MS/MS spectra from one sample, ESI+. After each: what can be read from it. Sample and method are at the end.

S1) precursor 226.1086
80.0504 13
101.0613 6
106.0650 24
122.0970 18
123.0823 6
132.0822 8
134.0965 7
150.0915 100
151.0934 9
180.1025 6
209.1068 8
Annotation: Likely formula C11H15NO4 ([M+H]+, ion C11H16NO4+). It comes off at 2.9 min.
Candidates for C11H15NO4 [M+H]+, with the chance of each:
13% O=C(O)CCCCn1cccc1C(=O)CO (in silico)
87% none of these

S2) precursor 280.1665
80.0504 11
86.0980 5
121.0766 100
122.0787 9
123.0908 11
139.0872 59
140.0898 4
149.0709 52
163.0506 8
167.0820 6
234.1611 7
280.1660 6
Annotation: Likely formula C14H21N3O3 ([M+H]+, ion C14H22N3O3+). It comes off at 3.1 min.
Candidates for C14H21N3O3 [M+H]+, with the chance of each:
7% Cc1nc(C)c(C(=O)NC(CC(C)C)C(=O)O)nc1C
4% CCC(C)C(NC(=O)c1nc(C)c(C)nc1C)C(=O)O
89% none of these

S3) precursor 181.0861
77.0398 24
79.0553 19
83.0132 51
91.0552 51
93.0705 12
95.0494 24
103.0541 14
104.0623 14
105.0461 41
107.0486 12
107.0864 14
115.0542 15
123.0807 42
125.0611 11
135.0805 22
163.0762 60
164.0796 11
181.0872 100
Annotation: Fragment formulas: 163.0762 C10H11O2+, 91.0552 C7H7+, 83.0132 C4H3O2+. Likely formula C10H12O3 ([M+H]+, ion C10H13O3+). It comes off at 3.3 min.
Candidates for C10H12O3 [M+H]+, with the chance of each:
21% desmethylnectriapyrone, CC=C(C)c1cc(O)c(C)c(=O)o1
5% 6-ethyl-2,4-dihydroxy-3-methylbenzaldehyde, CCc1cc(O)c(C)c(O)c1C=O
74% none of these

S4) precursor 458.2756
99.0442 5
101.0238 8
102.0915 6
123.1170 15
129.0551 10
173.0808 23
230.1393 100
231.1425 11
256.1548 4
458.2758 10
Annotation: Likely formula C23H39NO8 ([M+H]+, ion C23H40NO8+). It comes off at 3.4 min.
Candidates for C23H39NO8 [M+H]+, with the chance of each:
22% CCOC(=O)CCC(=O)OCCN1C(C)(C)CC(OC(=O)CCC(=O)OCC)CC1(C)C (in silico)
78% none of these

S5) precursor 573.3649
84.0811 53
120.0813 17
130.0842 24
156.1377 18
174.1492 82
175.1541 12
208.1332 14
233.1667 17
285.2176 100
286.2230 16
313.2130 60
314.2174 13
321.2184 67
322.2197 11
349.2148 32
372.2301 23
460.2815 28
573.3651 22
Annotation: C31H48N4O6, [M+H]+: CCC(C)C1NC(=O)C(Cc2ccccc2)NC(=O)C(CCCCCC(O)C(C)O)NC(=O)C2CCCCN2C1=O or an isomer (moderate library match). It comes off at 4.0 min.

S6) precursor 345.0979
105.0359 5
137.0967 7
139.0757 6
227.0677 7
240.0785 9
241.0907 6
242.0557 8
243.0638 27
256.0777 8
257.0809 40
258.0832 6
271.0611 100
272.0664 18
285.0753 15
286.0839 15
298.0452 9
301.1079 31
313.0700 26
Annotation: Tentative: Trypacidin (C18H16O7, [M+H]+), COC(=O)C1=CC(=O)C=C(OC)C12Oc1cc(C)cc(OC)c1C2=O, or a close isomer. It comes off at 4.0 min.

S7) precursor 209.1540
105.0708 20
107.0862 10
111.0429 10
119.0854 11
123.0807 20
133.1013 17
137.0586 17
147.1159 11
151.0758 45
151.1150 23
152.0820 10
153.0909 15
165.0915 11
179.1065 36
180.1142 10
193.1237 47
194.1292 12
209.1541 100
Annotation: Likely formula C13H20O2 ([M+H]+, ion C13H21O2+). It comes off at 4.3 min.

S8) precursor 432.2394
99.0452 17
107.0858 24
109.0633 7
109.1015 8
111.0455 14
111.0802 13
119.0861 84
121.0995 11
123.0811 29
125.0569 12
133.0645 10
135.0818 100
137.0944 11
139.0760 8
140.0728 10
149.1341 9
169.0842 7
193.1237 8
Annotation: Ion formula C24H34NO6+; adduct and structure open. It comes off at 4.6 min.

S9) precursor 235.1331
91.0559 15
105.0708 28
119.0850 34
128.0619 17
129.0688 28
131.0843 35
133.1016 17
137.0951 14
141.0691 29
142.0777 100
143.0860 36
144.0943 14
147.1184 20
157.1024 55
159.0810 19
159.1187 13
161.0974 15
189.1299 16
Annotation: Main product ions: 157.1024 C12H13+, 143.0860 C11H11+, 119.0850 C9H11+. Level 3: related to the [M+H-H2O]+ ion of a known compound, C=C1C(=O)OC2C1CCC(C)C1(CCC(=O)O1)C2(C)O, with -CO (-27.9949 Da). Ion formula C14H19O3+. The formula is firmer than the structure. It comes off at 4.6 min.

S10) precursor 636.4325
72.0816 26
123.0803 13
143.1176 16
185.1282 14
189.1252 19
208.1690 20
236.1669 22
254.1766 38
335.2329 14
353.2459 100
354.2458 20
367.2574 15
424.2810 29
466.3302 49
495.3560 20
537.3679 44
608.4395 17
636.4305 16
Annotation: Likely formula C33H57N5O7 ([M+H]+, ion C33H58N5O7+). Class: Peptidomimetics. It comes off at 5.1 min.
Candidates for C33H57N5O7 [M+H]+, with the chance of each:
13% CCCCCCC=CCC1CC(=O)NCC(=O)NC(C(C)C)C(=O)NC(CC(C)C)C(=O)NC(C)C(=O)NC(C(C)C)C(=O)O1 (in silico)
87% none of these

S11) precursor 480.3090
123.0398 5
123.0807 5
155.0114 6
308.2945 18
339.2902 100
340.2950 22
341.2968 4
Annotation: Fragments are those of a lysophosphatidylethanolamine. Mass fits LPE 18:1, C23H46NO7P, as [M+H]+. The chain is known only by its carbons and double bonds. It comes off at 5.1 min.

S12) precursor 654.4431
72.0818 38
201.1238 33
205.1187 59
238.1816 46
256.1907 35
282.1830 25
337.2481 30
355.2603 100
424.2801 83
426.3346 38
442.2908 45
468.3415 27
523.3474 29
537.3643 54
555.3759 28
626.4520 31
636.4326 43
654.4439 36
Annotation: Likely formula C33H59N5O8 ([M+H]+, ion C33H60N5O8+). Class: Peptidomimetics. It comes off at 5.1 min.
Candidates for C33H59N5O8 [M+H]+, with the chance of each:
20% CCCCCCCCCC1CC(=O)NCC(=O)NC(C(C)C)C(=O)NC(CC(C)C)C(=O)NC(CO)C(=O)NC(C(C)C)C(=O)O1 (in silico)
80% none of these

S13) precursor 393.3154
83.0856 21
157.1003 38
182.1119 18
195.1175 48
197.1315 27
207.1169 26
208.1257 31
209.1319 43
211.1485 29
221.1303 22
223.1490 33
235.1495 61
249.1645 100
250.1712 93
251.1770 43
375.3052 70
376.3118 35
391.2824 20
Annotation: Main product ions: 375.3052 C28H39+, 249.1645 C19H21+, 235.1495 C18H19+. Tentative composition C28H41O+. It comes off at 5.4 min.

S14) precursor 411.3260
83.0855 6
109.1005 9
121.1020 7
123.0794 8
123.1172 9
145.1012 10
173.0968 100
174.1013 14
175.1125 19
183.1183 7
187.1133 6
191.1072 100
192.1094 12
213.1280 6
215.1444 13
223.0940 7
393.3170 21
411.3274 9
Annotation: Ion formula C28H43O2+; adduct and structure open. Class: Steroids and steroid derivatives. It comes off at 6.3 min.

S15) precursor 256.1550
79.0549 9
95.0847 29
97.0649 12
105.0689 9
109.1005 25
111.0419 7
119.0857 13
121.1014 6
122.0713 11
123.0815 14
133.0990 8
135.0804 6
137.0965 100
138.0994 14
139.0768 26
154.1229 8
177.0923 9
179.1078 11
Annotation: Main product ions: 137.0965 C9H13O+, 119.0857 C9H11+, 109.1005 C8H13+, 95.0847 C7H11+. Ion formula C13H22NO4+; adduct and structure open. It comes off at 6.7 min.

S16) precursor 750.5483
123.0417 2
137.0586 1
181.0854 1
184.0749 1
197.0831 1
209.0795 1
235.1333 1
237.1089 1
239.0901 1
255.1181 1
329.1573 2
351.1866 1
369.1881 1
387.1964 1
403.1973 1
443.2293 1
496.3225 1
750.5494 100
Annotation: Level 4: C43H77NO7P+. It comes off at 7.2 min.

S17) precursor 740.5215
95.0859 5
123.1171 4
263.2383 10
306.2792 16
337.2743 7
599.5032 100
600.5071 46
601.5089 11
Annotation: Lipid: PE 36:4 (C41H74NO8P, [M+H]+). Sum composition; the individual chains are not resolved. It comes off at 9.2 min.

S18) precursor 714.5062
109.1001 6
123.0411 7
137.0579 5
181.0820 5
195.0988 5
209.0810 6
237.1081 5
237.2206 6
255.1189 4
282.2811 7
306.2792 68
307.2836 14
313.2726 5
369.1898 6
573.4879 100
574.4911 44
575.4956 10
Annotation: phosphatidylethanolamine; PE 34:3; C39H72NO8P; [M+H]+. Only the total of carbons and double bonds is known. It comes off at 9.3 min.

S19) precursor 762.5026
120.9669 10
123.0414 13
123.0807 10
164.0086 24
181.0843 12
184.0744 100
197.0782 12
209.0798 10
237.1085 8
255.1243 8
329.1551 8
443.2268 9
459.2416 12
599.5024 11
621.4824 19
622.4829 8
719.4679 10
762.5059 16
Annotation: Ion formula C41H74NNaO8P+; adduct and structure open. Another ion of the same compound would help confirm this. It comes off at 9.3 min.

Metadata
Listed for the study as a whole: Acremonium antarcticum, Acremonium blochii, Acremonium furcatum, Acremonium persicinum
Instrument: impact HD
Preparation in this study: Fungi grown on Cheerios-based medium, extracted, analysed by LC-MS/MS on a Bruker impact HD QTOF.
Medium: Cheerios-based medium
Method: LC-MS/MS, Bruker impact HD
Dataset: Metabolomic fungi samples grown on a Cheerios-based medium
